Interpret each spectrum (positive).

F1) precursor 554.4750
above 33% of base peak: 76.040 [C2H6NO2+]; 312.252 [C18H34NO3+]
8-33%: 95.086 [C7H11+]; 109.101 [C8H13+]; 121.101 [C9H13+]; 147.116 [C11H15+]; 219.210 [C16H27+]; 237.220 [C16H29O+]; 312.289 [C19H38NO2+]
below 8%: 69.070 [C5H9+]; 71.086 [C5H11+]; 74.096 [C4H12N+]; 81.070 [C6H9+]; 83.086 [C6H11+]; 97.101 [C7H13+]; 107.085 [C8H11+]; 111.117 [C8H15+]; 119.085 [C9H11+]; 123.117 [C9H15+]; 135.117 [C10H15+]; 148.119; 149.131 [C11H17+]
Assignment: The ion is C33H64NO5+. Likely class: Carboxylic acids and derivatives. It comes off at 20.8 min.

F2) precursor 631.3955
above 33% of base peak: 93.070 [C7H9+]; 95.086 [C7H11+]; 107.085 [C8H11+]; 109.101 [C8H13+]; 119.085 [C9H11+]; 121.101 [C9H13+]; 131.085 [C10H11+]; 133.101 [C10H13+]; 135.116 [C10H15+]; 145.101 [C11H13+]; 147.116 [C11H15+]; 157.101 [C12H13+]; 159.116 [C12H15+]; 161.132 [C12H17+]; 171.116 [C13H15+]; 173.132 [C13H17+]; 183.116 [C14H15+]; 185.132 [C14H17+]; 195.116 [C15H15+]; 197.132 [C15H17+]; 209.132 [C16H17+]; 211.147 [C16H19+]
Assignment: The ion is C40H55O6+. Likely class: Prenol lipids. It comes off at 20.8 min.

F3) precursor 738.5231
above 33% of base peak: 74.097; 549.485 [C35H65O4+]
8-33%: 69.070 [C5H9+]; 81.070 [C6H9+]; 83.086 [C6H11+]; 95.086 [C7H11+]; 109.101 [C8H13+]
below 8%: 57.070 [C4H9+]; 71.086 [C5H11+]; 73.029 [C3H5O2+]; 75.100; 85.101 [C6H13+]; 97.101 [C7H13+]; 111.117 [C8H15+]; 119.087; 121.101 [C9H13+]; 123.116; 299.257 [C18H35O3+]; 317.014; 434.332; 461.400; 483.776
Assignment: The ion is C38H77NO10P+. Likely class: Glycerophospholipids. It comes off at 20.7 min.

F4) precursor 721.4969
above 33% of base peak: 81.070 [C6H9+]; 95.086 [C7H11+]; 549.487 [C35H65O4+]
8-33%: 57.070 [C4H9+]; 69.070 [C5H9+]; 71.086 [C5H11+]; 83.086 [C6H11+]; 85.101 [C6H13+]; 97.101 [C7H13+]; 109.101 [C8H13+]; 111.117 [C8H15+]; 123.117 [C9H15+]; 135.117 [C10H15+]; 239.236 [C16H31O+]
below 8%: 55.055 [C4H7+]; 67.055 [C5H7+]; 121.101 [C9H13+]; 149.132 [C11H17+]; 237.220; 299.258 [C18H35O3+]; 311.257; 719.256
Assignment: C38H74O10P+; most likely C38H73O10P as [M+H]+. No structure assigned. Likely class: Glycerophospholipids. It comes off at 20.6 min.

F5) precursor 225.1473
above 33% of base peak: 109.065 [C7H9O+]; 163.111 [C11H15O+]; 189.127 [C13H17O+]; 207.137 [C13H19O2+]
8-33%: 95.085 [C7H11+]; 99.044 [C5H7O2+]; 107.086 [C8H11+]; 109.101 [C8H13+]; 121.101 [C9H13+]; 123.080 [C8H11O+]; 137.095 [C9H13O+]; 145.100 [C11H13+]; 147.079 [C10H11O+]; 147.116 [C11H15+]; 149.096 [C10H13O+]; 156.975; 161.132 [C12H17+]; 165.127 [C11H17O+]; 171.116 [C13H15+]; 178.956; 201.972; 225.147 [precursor]
Assignment: The ion is C13H21O3+. It comes off at 20.7 min.

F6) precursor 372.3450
above 33% of base peak: 57.070 [C4H9+]; 69.070 [C5H9+]; 71.086 [C5H11+]; 81.070 [C6H9+]; 83.086 [C6H11+]; 95.085 [C7H11+]; 97.101 [C7H13+]; 111.117 [C8H15+]
8-33%: 67.055 [C5H7+]; 85.101 [C6H13+]; 109.101 [C8H13+]; 121.101 [C9H13+]; 123.116 [C9H15+]; 125.132 [C9H17+]; 133.101 [C10H13+]; 135.116 [C10H15+]; 137.132 [C10H17+]; 149.132 [C11H17+]; 161.132 [C12H17+]; 175.147 [C13H19+]; 301.286; 319.299 [C22H39O+]
Assignment: The ion is C22H46NO3+. It comes off at 20.8 min.

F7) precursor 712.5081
above 33% of base peak: 523.468
8-33%: 67.898; 83.086 [C6H11+]; 95.086 [C7H11+]; 109.101 [C8H13+]; 184.072
below 8%: 69.070 [C5H9+]; 74.097 [C4H12N+]; 82.026; 97.101 [C7H13+]; 177.062; 204.154; 206.096 [C15H12N+]; 226.241; 304.746; 390.216; 399.154
Assignment: Level 3: PG 30:0 | C36H71O10P | [M+NH4]+. It comes off at 20.6 min.

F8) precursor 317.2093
above 33% of base peak: 107.085 [C8H11+]; 109.065 [C7H9O+]; 119.085 [C9H11+]; 133.101 [C10H13+]; 145.101 [C11H13+]; 147.116 [C11H15+]; 161.095 [C11H13O+]; 161.132 [C12H17+]; 171.116 [C13H15+]; 189.127 [C13H17O+]
8-33%: 105.070 [C8H9+]; 109.101 [C8H13+]; 121.101 [C9H13+]; 131.085 [C10H11+]; 135.080 [C9H11O+]; 143.085 [C11H11+]; 156.093 [C12H12+•]; 157.100 [C12H13+]; 159.116 [C12H15+]; 163.111 [C11H15O+]; 173.132 [C13H17+]; 197.132 [C15H17+]
Assignment: C20H29O3+; most likely C20H28O3 as [M+H]+. No structure assigned. It comes off at 20.8 min.

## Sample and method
Species: Erythrobacter aquimaris
Mass spectrometer: Q Exactive Plus
Study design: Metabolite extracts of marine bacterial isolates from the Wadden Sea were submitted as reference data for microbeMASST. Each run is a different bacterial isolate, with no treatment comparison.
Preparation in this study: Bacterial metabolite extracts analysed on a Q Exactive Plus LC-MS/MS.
Setting: Wadden Sea isolate
Material: bacterial metabolite extract
Title: microbeMASST submission MPI Bremen
Keywords: Bacteria, Metabolite extract
Accession: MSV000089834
